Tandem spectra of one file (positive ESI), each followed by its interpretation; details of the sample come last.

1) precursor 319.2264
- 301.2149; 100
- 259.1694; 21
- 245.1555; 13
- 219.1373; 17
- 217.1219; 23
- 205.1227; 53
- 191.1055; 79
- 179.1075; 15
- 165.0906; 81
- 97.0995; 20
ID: Composition C20H31O3+; not identified further. Class: Prenol lipids. Estimated probability 1.00. Observed at 6.5 min.
Peak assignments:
  301.2149 = C20H29O2+ (H2O lost)
  259.1694 = C17H23O2+ (C3H8O lost)
  219.1373 = C14H19O2+
  217.1219 = C14H17O2+
  205.1227 = C13H17O2+
  191.1055 = C12H15O2+
  179.1075 = C11H15O2+
  165.0906 = C10H13O2+

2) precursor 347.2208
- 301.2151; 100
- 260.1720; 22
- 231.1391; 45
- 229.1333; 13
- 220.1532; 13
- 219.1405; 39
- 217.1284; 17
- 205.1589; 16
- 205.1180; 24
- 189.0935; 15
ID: Ion C21H31O4+, likely [M+H]+ of C21H30O4; structure open. Estimated probability 0.95. Observed at 6.3 min.
Peak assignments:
  301.2151 = C20H29O2+ (CH2O2 lost)
  231.1391 = C15H19O2+
  205.1589 = C14H21O+
Chance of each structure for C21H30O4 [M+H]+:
  13% COC(=O)C12CCCC(C)(C)C1CCc1cc(C(C)C)c(O)c(O)c12
  8% COc1c(C(C)C)cc2c(c1O)C1(C(=O)O)CCCC(C)(C)C1CC2
  79% not listed

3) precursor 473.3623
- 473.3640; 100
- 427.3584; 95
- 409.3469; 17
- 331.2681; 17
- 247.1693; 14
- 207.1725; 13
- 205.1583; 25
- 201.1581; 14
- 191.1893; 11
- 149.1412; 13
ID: Composition C30H49O4+; not identified further. Class: Prenol lipids. Estimated probability 1.00. Observed at 6.4 min.
Peak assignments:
  473.3640 = C30H49O4+ (precursor)
  427.3584 = C29H47O2+ (CH2O2 lost)
  409.3469 = C29H45O+ (CH2O2 + H2O lost)
  247.1693 = C16H23O2+
  207.1725 = C14H23O+
  205.1583 = C14H21O+
Chance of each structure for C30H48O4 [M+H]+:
  10% Maslinic acid, CC1(C)CCC2(C(=O)O)CCC3(C)C(=CCC4C5(C)CC(O)C(O)C(C)(C)C5CCC43C)C2C1
  7% Hederagenin, CC1(C)CCC2(C(=O)O)CCC3(C)C(=CCC4C5(C)CCC(O)C(C)(CO)C5CCC43C)C2C1
  4% Corosolic acid, CC1CCC2(C(=O)O)CCC3(C)C(=CCC4C5(C)CC(O)C(O)C(C)(C)C5CCC43C)C2C1C
  79% not listed

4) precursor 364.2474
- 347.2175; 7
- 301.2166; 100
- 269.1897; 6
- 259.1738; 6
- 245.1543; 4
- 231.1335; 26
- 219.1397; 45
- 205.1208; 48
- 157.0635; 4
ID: Composition C21H34NO4+; not identified further. Another ion of the same compound would help confirm this. Estimated probability 0.95. Observed at 6.3 min.
Peak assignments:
  301.2166 = C20H29O2+ (CH5NO2 lost)
  269.1897 = C19H25O+ (C2H9NO3 lost)
  245.1543 = C16H21O2+
  205.1208 = C13H17O2+
  157.0635 = C11H9O+

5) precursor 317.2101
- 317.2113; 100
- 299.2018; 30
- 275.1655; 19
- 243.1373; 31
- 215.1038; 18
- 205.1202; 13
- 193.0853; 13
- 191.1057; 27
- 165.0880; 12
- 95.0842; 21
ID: Composition C20H29O3+; not identified further. Estimated probability 1.00. Observed at 6.5 min.
Peak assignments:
  317.2113 = C20H29O3+ (precursor)
  299.2018 = C20H27O2+ (H2O lost)
  275.1655 = C17H23O3+ (C3H6 lost)
  243.1373 = C16H19O2+ (C4H10O lost)
  193.0853 = C11H13O3+
  191.1057 = C12H15O2+
  95.0842 = C7H11+

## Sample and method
Source: Rosmarinus officinalis
Acquired on: Maxis II qTOF
Method: Maxis II qTOF
Setting: plant zone 4
Material: leaf
Study: Rosmarinus officinalis - Rosemary plant - 3D molecular cartography
Tags: Rosmary, 3d molecular cartography
